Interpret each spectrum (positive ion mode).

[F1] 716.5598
184.074 100 C5H15NO4P+
716.561 31 C40H79NO7P+ (precursor)
185.079 7
125.001 7 C2H6O4P+
ID: Level 3: PC O-32:2 | C40H78NO7P | [M+H]+. Retention 12.5 min.

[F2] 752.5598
184.074 100 C5H15NO4P+
361.274 29 C23H37O3+
392.293 13
752.558 8 C43H79NO7P+ (precursor)
124.999 7 C2H6O4P+
362.278 7
611.540 6 C41H71O3+
ID: Ion formula C43H79NO7P+; adduct and structure open. Class: Glycerophospholipids. Estimated probability 0.95. Retention 12.6 min.

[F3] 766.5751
184.073 100 C5H15NO4P+
766.575 15 C44H81NO7P+ (precursor)
125.000 8 C2H6O4P+
185.077 6
ID: Level 3: PC O-36:5 | C44H80NO7P | [M+H]+. Retention 12.6 min.

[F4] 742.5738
184.074 100 C5H15NO4P+
742.577 10 C42H81NO7P+ (precursor)
124.999 6 C2H6O4P+
299.063 6
185.076 5
ID: Lipid: PC O-34:3 (C42H80NO7P, [M+H]+). Sum composition; the individual chains are not resolved. Retention 12.9 min.

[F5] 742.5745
184.073 100 C5H15NO4P+
742.575 15 C42H81NO7P+ (precursor)
125.000 6 C2H6O4P+
185.076 6
ID: ether phosphatidylcholine; PC O-34:3; C42H80NO7P; [M+H]+. Only the total of carbons and double bonds is known. Retention 12.9 min.

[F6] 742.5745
184.073 100 C5H15NO4P+
742.576 30 C42H81NO7P+ (precursor)
185.077 6
124.999 6 C2H6O4P+
ID: C42H81NO7P+; most likely C42H80NO7P as [M+H]+. No structure assigned. Class: Glycerophospholipids. Estimated probability 0.94. Retention 13.0 min.

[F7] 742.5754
184.073 100 C5H15NO4P+
742.575 24 C42H81NO7P+ (precursor)
124.999 5 C2H6O4P+
185.076 4
ID: C42H81NO7P+; most likely C42H80NO7P as [M+H]+. No structure assigned. Class: Glycerophospholipids. Estimated probability 0.94. Retention 13.1 min.

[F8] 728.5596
184.074 100 C5H15NO4P+
339.292 14 C24H37N+•
390.287 7
125.000 6 C2H6O4P+
ID: Ion formula C41H79NO7P+; adduct and structure open. Class: Glycerophospholipids. Estimated probability 0.98. Retention 13.2 min.

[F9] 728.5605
337.273 100 C21H37O3+
184.073 91 C5H15NO4P+
392.292 36 C20H43NO4P+
587.541 35 C39H71O3+
728.560 29
338.279 20
588.545 11
339.289 10 C21H39O3+
393.296 10
341.205 10
390.277 9
123.043 8 C7H7O2+
149.133 5 C11H17+
185.078 5
121.101 5 C9H13+
307.289 5
109.100 5
686.426 5
97.065 5 C6H9O+
308.309 5
223.063 4
261.230 4
306.281 4
ID: Ion formula C41H79NO7P+; adduct and structure open. Class: Glycerophospholipids. Estimated probability 1.00. Retention 13.7 min.

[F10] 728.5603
337.275 100 C21H37O3+
184.074 92 C5H15NO4P+
728.559 40 C41H79NO7P+ (precursor)
392.293 34
338.279 30
587.537 22 C39H71O3+
339.289 14 C21H39O3+
359.220 11
109.101 10 C8H13+
307.299 9 C21H39O+
81.071 8
185.075 8
588.540 7
393.293 7
685.436 6
390.267 6
337.228 6
294.318 6
125.003 5
341.217 5
295.309 5
186.078 4
340.292 4
726.535 4
313.333 4
460.281 4 C23H43NO6P+
ID: Ion formula C41H79NO7P+; adduct and structure open. Class: Glycerophospholipids. Estimated probability 1.00. Retention 13.8 min.

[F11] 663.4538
663.450 100 C42H64O4P+ (precursor)
495.263 89 C30H40O4P+
607.393 62 C38H56O4P+ (C4H8 lost)
327.081 45
383.143 42
551.326 38 C34H48O4P+
439.204 31 C26H32O4P+
496.274 29 C30H41O4P+•
609.401 18
384.145 15
608.388 15
608.424 15
440.211 11 C26H33O4P+•
251.043 11
553.334 11
369.350 10
328.080 10
552.333 7
497.276 6
115.076 6
661.439 6
278.278 5
131.070 5
428.393 5
145.089 4
169.124 4
337.197 4
81.069 4
193.001 4
454.363 4
475.249 4
246.235 4
483.102 4
661.356 4
97.066 4
209.109 4
ID: Level 3: C42H63O4P | [M+H]+ | Tris(2,4-di-tert-butylphenyl)phosphate or isomer | CC(C)(C)c1ccc(OP(=O)(Oc2ccc(C(C)(C)C)cc2C(C)(C)C)Oc2ccc(C(C)(C)C)cc2C(C)(C)C)c(C(C)(C)C)c1. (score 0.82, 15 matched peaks). Retention 14.0 min.

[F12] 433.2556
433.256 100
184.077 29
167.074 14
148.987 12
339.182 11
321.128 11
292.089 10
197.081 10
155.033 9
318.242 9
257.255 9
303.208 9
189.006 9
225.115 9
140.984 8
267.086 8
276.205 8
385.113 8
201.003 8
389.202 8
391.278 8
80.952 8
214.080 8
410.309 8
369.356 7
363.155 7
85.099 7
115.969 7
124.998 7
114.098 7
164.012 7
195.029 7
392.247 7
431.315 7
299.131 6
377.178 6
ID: No confident match or formula. Retention 14.1 min.

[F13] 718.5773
184.073 100 C5H15NO4P+
718.573 52 C40H81NO7P+ (precursor)
185.082 18
182.089 8
165.127 8 C11H17O+
663.424 8
678.007 8
139.112 8 C9H15O+
186.130 8
330.917 8
616.561 8
599.869 7
715.411 7
115.116 7
213.075 7
506.458 7 C32H60NO3+
552.498 7 C34H66NO4+
107.072 7
293.195 7
223.076 7
345.264 7
227.266 6
349.372 6
351.218 6
166.062 6 C5H13NO3P+
469.343 6
142.939 6
163.072 6
267.007 6
399.260 6
403.232 6
634.428 6
295.154 6
373.217 6
274.906 6
603.555 6
ID: [M+H]+ of PC O-32:1, C40H80NO7P (rule-based lipid annotation). Retention 14.2 min.

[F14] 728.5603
184.073 100 C5H15NO4P+
337.272 90 C21H37O3+
392.291 30 C20H43NO4P+
587.547 27
685.434 23
728.563 20 C41H79NO7P+ (precursor)
393.289 16 C23H39NO4+•
184.043 14
338.272 13
123.115 11
686.449 11
589.554 11 C39H73O3+
339.299 10
116.085 10
195.098 10
83.085 8 C6H11+
294.313 8
714.638 8
122.102 8
123.043 8
725.476 8
726.507 7
198.110 7
157.976 7
95.085 7 C7H11+
237.108 7
366.194 6
297.094 6
253.110 6
319.173 6
185.078 6
219.794 6
243.230 6
265.095 6
97.102 6 C7H13+
182.089 6
ID: Best ion formula, uncertain: C41H79NO7P+. Class: Glycerophospholipids. Estimated probability 0.75. Retention 14.3 min.

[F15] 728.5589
184.073 100 C5H15NO4P+
337.274 57 C21H37O3+
728.561 20 C41H79NO7P+ (precursor)
95.086 18 C7H11+
338.276 17
123.041 15
588.555 14
393.292 13
685.450 13
121.102 12
587.535 12
83.085 11 C6H11+
392.295 11 C27H38NO+
305.297 10
686.443 10
133.090 10
726.449 10
726.553 10
294.323 9
725.540 9
255.122 9
467.333 8
131.068 8
365.235 7
125.974 7
165.161 7
460.282 7 C23H43NO6P+
340.688 7
229.111 7
308.302 7
387.783 6
140.112 6
293.175 6 C17H25O4+
385.153 6
430.371 6
140.063 5
ID: Best ion formula, uncertain: C41H79NO7P+. Class: Glycerophospholipids. Estimated probability 0.75. Retention 14.3 min.

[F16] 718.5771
184.074 100 C5H15NO4P+
718.577 24 C40H81NO7P+ (precursor)
125.002 12
282.276 9
205.107 6
253.150 5
137.057 5
527.238 4
216.807 4
123.044 4 C7H7O2+
185.083 4
88.101 4
186.076 4
640.736 4
ID: Lipid: PC O-32:1 (C40H80NO7P, [M+H]+). Sum composition; the individual chains are not resolved. Retention 14.5 min.

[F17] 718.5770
184.073 100 C5H15NO4P+
718.570 26 C40H81NO7P+ (precursor)
282.275 14
716.585 7
183.065 7 C9H11O4+
86.097 5 C5H12N+
607.338 5
83.048 4 C5H7O+
189.132 4
305.258 4
ID: ether phosphatidylcholine; PC O-32:1; C40H80NO7P; [M+H]+. Only the total of carbons and double bonds is known. Retention 14.5 min.

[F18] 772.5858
184.073 100 C5H15NO4P+
772.586 25 C43H83NO8P+ (precursor)
769.592 13
768.590 12
185.077 7
125.000 5 C2H6O4P+
770.599 4
ID: Ion formula C43H83NO8P+; adduct and structure open. Class: Glycerophospholipids. Estimated probability 1.00. Retention 14.7 min.

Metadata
Mass spectrometer: maXis 4G
Sample: run type: blank
Dataset: Nobel twin study blood plasma
